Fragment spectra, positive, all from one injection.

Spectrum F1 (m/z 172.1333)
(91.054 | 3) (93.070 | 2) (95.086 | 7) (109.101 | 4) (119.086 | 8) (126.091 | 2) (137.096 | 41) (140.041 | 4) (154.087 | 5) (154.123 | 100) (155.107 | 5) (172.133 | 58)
Neutral formula C9H17NO2 ([M+H]+); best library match gabapentin, SMILES NCC1(CC(=O)O)CCCCC1. (Organic acids and derivatives / Carboxylic acids and derivatives). RT 2.8 min.
Assigned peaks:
- 172.133 = precursor
- 155.107 = C9H15O2+
- 154.123 = C9H16NO+
- 137.096 = C9H13O+
- 119.086 = C9H11+
- 109.101 = C8H13+
- 95.086 = C7H11+
- 93.070 = C7H9+
- 91.054 = C7H7+

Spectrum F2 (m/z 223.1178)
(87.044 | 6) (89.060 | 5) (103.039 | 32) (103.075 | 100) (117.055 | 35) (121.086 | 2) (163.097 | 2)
Ion C9H19O6+, likely [M+H]+ of C9H18O6; structure open. Class: Carboxylic acids and derivatives. (p = 0.99). RT 2.9 min.
Assigned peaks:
- 117.055 = C5H9O3+
- 103.075 = C5H11O2+
- 103.039 = C4H7O3+
- 89.060 = C4H9O2+
- 87.044 = C4H7O2+

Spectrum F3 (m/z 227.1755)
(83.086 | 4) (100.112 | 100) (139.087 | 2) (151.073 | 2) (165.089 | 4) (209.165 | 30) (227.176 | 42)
Composition C12H23N2O2+; not identified further. (p = 1.00). RT 2.9 min.
Assigned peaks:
- 227.176 = precursor
- 209.165 = C12H21N2O+
- 100.112 = C6H14N+
- 83.086 = C6H11+

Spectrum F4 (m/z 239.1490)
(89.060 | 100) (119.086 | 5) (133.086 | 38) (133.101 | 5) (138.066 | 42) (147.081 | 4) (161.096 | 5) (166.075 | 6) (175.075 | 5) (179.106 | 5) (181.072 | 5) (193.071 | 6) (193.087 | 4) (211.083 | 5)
Ion C10H23O6+, likely [M+H]+ of C10H22O6; structure open. (p = 0.97). RT 2.9 min.
Assigned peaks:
- 181.072 = C6H13O6+
- 119.086 = C9H11+
- 89.060 = C4H9O2+
Structure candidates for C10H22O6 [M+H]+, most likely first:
- pentaethylene glycol, OCCOCCOCCOCCOCCO (43%)
- other (57%)

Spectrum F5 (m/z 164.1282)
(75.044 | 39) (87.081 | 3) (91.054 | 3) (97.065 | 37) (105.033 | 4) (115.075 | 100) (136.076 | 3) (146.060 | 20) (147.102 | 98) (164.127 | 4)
Ion C7H18NO3+, likely [M+NH4]+ of C7H14O3; structure open. (p = 0.97). RT 3.0 min.
Assigned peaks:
- 164.127 = precursor
- 147.102 = C7H15O3+
- 115.075 = C6H11O2+
- 97.065 = C6H9O+
- 75.044 = C3H7O2+
Structure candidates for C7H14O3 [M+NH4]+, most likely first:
- 4,4-dimethoxy-3-methylbutan-2-one, COC(OC)C(C)C(C)=O (19%)
- other (81%)

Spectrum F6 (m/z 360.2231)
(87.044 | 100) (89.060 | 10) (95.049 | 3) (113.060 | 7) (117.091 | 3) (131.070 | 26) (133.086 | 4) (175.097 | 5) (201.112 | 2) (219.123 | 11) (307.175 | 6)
Composition C14H34NO9+; not identified further. Another ion of the same compound would help confirm this. (p = 0.93). RT 3.0 min.
Assigned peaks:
- 307.175 = C14H27O7+
- 175.097 = C8H15O4+
- 131.070 = C6H11O3+
- 113.060 = C6H9O2+
- 89.060 = C4H9O2+
- 87.044 = C4H7O2+

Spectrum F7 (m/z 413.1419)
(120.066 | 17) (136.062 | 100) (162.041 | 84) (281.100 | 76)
N6-Threonylcarbamoyladenosine, C15H20N6O8, [M+H]+, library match (level 2). SMILES c1nc(NC(=O)NC(C(=O)O)C(C)O)c2ncn(C3OC(CO)C(O)C3O)c2n1. Compound class: Purine nucleosides. RT 3.0 min.
Assigned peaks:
- 281.100 = C10H13N6O4+ (piece *n1cnc2c(NC(=O)NC(C(=O)O)C(C)O)ncnc21)
- 162.041 = C6H4N5O+
- 136.062 = C5H6N5+ protonated adenine
- 120.066 = C4H10NO3+ (piece *NC(C(=O)O)C(C)O)

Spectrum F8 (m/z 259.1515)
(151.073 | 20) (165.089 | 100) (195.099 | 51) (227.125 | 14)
Ion C9H19N6O3+, likely [M+H]+ of C9H18N6O3; structure open. Class: Triazines. (p = 0.97). RT 3.0 min.
Assigned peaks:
- 227.125 = C8H15N6O2+
- 195.099 = C7H11N6O+
- 165.089 = C6H9N6+
Structure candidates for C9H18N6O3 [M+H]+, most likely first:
- COCNc1nc(NCOC)nc(NCOC)n1 (45%)
- COCNc1nc(N)nc(N(COC)COC)n1 (24%)
- other (31%)

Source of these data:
Source given for the study: environmental samples
Mass spectrometer: Q Exactive
Material: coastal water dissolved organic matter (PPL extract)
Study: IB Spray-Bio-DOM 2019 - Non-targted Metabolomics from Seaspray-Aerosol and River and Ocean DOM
